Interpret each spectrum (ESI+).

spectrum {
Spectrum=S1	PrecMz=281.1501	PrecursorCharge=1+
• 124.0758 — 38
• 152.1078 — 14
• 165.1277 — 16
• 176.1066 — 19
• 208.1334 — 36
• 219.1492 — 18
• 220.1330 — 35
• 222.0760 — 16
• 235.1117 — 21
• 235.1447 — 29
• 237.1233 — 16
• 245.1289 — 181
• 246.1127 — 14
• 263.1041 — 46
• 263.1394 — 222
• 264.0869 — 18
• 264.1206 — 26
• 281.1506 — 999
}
Ion formula C14H21N2O4+; adduct and structure open. Estimated probability 0.99. It comes off at 2.3 min.
Assigned peaks: 281.1506: C14H21N2O4+ (precursor); 263.1394: C14H19N2O3+ (H2O lost); 246.1127: C14H16NO3+ (H2O + NH3 lost); 245.1289: C14H17N2O2+ (2 H2O lost); 237.1233: C12H17N2O3+ (C2H4O lost); 235.1447: C13H19N2O2+ (CH2O2 lost); 222.0760: C11H12NO4+ (C3H9N lost); 220.1330: C13H18NO2+ (CH3NO2 lost); 219.1492: C13H19N2O+ (CH2O3 lost); 208.1334: C12H18NO2+ (C2H3NO2 lost); 176.1066: C11H14NO+; 165.1277: C11H17O+; 152.1078: C9H14NO+; 124.0758: C7H10NO+

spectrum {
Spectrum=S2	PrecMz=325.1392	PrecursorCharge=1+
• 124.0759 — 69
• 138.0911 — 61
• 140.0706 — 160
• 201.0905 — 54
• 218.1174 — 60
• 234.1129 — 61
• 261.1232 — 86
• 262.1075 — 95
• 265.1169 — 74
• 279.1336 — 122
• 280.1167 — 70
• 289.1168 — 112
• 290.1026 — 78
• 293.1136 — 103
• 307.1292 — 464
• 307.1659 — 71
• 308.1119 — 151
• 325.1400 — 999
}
Ion formula C15H21N2O6+; adduct and structure open. Estimated probability 0.99. It comes off at 2.4 min.
Assigned peaks: 325.1400: C15H21N2O6+ (precursor); 308.1119: C15H18NO6+ (NH3 lost); 307.1292: C15H19N2O5+ (H2O lost); 293.1136: C14H17N2O5+ (CH4O lost); 290.1026: C15H16NO5+ (H2O + NH3 lost); 279.1336: C14H19N2O4+ (CH2O2 lost); 262.1075: C14H16NO4+ (CH5NO2 lost); 261.1232: C14H17N2O3+ (CH2O2 + H2O lost); 234.1129: C13H16NO3+ (C2H5NO3 lost); 218.1174: C13H16NO2+; 201.0905: C13H13O2+; 140.0706: C7H10NO2+; 138.0911: C8H12NO+; 124.0759: C7H10NO+

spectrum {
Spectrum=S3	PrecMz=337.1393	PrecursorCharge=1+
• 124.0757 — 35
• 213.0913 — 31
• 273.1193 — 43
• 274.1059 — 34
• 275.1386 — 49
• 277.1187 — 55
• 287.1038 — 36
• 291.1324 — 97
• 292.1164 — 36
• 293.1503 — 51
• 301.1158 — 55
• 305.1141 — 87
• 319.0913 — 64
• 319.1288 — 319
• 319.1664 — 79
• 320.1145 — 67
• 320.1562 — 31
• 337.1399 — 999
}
Ion formula C16H21N2O6+; adduct and structure open. Estimated probability 0.95. It comes off at 2.3 min.
Assigned peaks: 337.1399: C16H21N2O6+ (precursor); 319.1288: C16H19N2O5+ (H2O lost); 305.1141: C15H17N2O5+ (CH4O lost); 293.1503: C15H21N2O4+ (CO2 lost); 287.1038: C15H15N2O4+ (CH6O2 lost); 277.1187: C14H17N2O4+ (C2H4O2 lost); 275.1386: C15H19N2O3+ (CH2O3 lost); 213.0913: C14H13O2+; 124.0757: C7H10NO+

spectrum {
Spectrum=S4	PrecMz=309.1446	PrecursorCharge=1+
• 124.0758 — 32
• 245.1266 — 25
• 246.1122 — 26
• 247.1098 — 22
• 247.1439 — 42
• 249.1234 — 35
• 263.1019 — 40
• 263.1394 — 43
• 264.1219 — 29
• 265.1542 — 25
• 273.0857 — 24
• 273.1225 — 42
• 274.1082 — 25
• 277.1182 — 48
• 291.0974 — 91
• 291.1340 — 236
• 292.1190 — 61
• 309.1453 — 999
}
Ion formula C15H21N2O5+; adduct and structure open. Estimated probability 1.00. It comes off at 2.3 min.
Assigned peaks: 309.1453: C15H21N2O5+ (precursor); 292.1190: C15H18NO5+ (NH3 lost); 291.1340: C15H19N2O4+ (H2O lost); 277.1182: C14H17N2O4+ (CH4O lost); 274.1082: C15H16NO4+ (H2O + NH3 lost); 273.1225: C15H17N2O3+ (2 H2O lost); 265.1542: C14H21N2O3+ (CO2 lost); 263.1394: C14H19N2O3+ (CH2O2 lost); 263.1019: C13H15N2O4+ (C2H6O lost); 249.1234: C13H17N2O3+ (C2H4O2 lost); 247.1439: C14H19N2O2+ (CH2O3 lost); 246.1122: C14H16NO3+ (CH5NO2 lost); 124.0758: C7H10NO+

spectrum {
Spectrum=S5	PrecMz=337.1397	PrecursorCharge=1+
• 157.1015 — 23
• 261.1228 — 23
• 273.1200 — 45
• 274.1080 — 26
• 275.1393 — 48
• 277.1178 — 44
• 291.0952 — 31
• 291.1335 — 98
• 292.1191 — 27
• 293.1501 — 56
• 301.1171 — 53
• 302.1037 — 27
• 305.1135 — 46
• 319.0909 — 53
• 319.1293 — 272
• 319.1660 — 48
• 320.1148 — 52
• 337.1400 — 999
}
Best ion formula, uncertain: C16H21N2O6+. Estimated probability 0.85. It comes off at 2.2 min.
Assigned peaks: 337.1400: C16H21N2O6+ (precursor); 319.1293: C16H19N2O5+ (H2O lost); 305.1135: C15H17N2O5+ (CH4O lost); 301.1171: C16H17N2O4+ (2 H2O lost); 293.1501: C15H21N2O4+ (CO2 lost); 292.1191: C15H18NO5+ (CH3NO lost); 291.1335: C15H19N2O4+ (CH2O2 lost); 277.1178: C14H17N2O4+ (C2H4O2 lost); 275.1393: C15H19N2O3+ (CH2O3 lost); 274.1080: C15H16NO4+ (CH5NO2 lost); 273.1200: C12H19NO6+•; 261.1228: C14H17N2O3+ (C2H4O3 lost); 157.1015: C12H13+

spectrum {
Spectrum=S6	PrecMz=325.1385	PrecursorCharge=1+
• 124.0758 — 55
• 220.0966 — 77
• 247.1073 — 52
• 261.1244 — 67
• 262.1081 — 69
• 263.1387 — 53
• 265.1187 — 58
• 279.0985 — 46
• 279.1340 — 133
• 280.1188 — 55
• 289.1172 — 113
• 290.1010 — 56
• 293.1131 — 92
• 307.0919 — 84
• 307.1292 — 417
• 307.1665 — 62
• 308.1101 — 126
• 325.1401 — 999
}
Ion formula C15H21N2O6+; adduct and structure open. Estimated probability 0.99. It comes off at 2.2 min.
Assigned peaks: 325.1401: C15H21N2O6+ (precursor); 307.1292: C15H19N2O5+ (H2O lost); 293.1131: C14H17N2O5+ (CH4O lost); 289.1172: C15H17N2O4+ (2 H2O lost); 280.1188: C14H18NO5+ (CH3NO lost); 279.1340: C14H19N2O4+ (CH2O2 lost); 279.0985: C13H15N2O5+ (C2H6O lost); 265.1187: C13H17N2O4+ (C2H4O2 lost); 263.1387: C14H19N2O3+ (CH2O3 lost); 262.1081: C14H16NO4+ (CH5NO2 lost); 261.1244: C14H17N2O3+ (CH2O2 + H2O lost); 247.1073: C13H15N2O3+ (C2H6O3 lost); 220.0966: C12H14NO3+; 124.0758: C7H10NO+

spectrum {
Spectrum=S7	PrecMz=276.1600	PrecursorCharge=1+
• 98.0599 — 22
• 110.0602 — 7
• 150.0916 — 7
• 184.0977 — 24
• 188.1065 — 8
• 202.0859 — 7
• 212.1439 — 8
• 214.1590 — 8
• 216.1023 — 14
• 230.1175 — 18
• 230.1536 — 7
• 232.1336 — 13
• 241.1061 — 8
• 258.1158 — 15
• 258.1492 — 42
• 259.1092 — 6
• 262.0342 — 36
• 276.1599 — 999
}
Ion formula C16H22NO3+; adduct and structure open. Estimated probability 1.00. It comes off at 2.3 min.
Assigned peaks: 276.1599: C16H22NO3+ (precursor); 258.1492: C16H20NO2+ (H2O lost); 232.1336: C14H18NO2+ (C2H4O lost); 230.1536: C15H20NO+ (CH2O2 lost); 230.1175: C14H16NO2+ (C2H6O lost); 216.1023: C13H14NO2+ (C3H8O lost); 214.1590: C15H20N+ (CH2O3 lost); 212.1439: C15H18N+ (CH2O2 + H2O lost); 202.0859: C12H12NO2+ (C4H10O lost); 188.1065: C12H14NO+ (C4H8O2 lost); 184.0977: C9H14NO3+ (C7H8 lost); 150.0916: C9H12NO+; 110.0602: C6H8NO+; 98.0599: C5H8NO+
Possible structures for C16H21NO3 [M+H]+ (probability): Annotine, CC12CC34C5CCCN3CC=CC4(O)C1CC5OC2=O (0.11); O=C1CC2=C(CCCN3CCC4=CCC(O)CC423)CO1 (0.09); Annotinine, CC1CC23C4CCCN2CC2OC2C13C1CC4OC1=O (0.08); none of these (0.72)

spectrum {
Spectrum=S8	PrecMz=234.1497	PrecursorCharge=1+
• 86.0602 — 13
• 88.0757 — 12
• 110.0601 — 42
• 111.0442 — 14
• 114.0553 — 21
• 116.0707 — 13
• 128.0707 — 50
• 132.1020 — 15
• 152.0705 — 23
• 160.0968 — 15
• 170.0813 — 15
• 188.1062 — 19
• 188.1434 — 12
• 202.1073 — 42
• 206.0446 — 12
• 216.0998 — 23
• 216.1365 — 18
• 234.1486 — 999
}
Ion formula C14H20NO2+; adduct and structure open. Estimated probability 0.99. It comes off at 2.3 min.
Assigned peaks: 234.1486: C14H20NO2+ (precursor); 188.1434: C13H18N+ (CH2O2 lost); 188.1062: C12H14NO+ (C2H6O lost); 152.0705: C8H10NO2+ (C6H10 lost); 132.1020: C6H14NO2+; 128.0707: C6H10NO2+; 116.0707: C5H10NO2+; 114.0553: C5H8NO2+; 111.0442: C6H7O2+; 110.0601: C6H8NO+; 88.0757: C4H10NO+; 86.0602: C4H8NO+

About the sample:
Source given for the study: environmental samples
Mass spectrometer: Q Exactive
Material: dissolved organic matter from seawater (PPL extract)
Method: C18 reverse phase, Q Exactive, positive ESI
Extract: solid phase extraction (PPL), methanol
Title: Lab ETNP 2017 and 2018
Keywords: DOM, marine metabolomes
Accession: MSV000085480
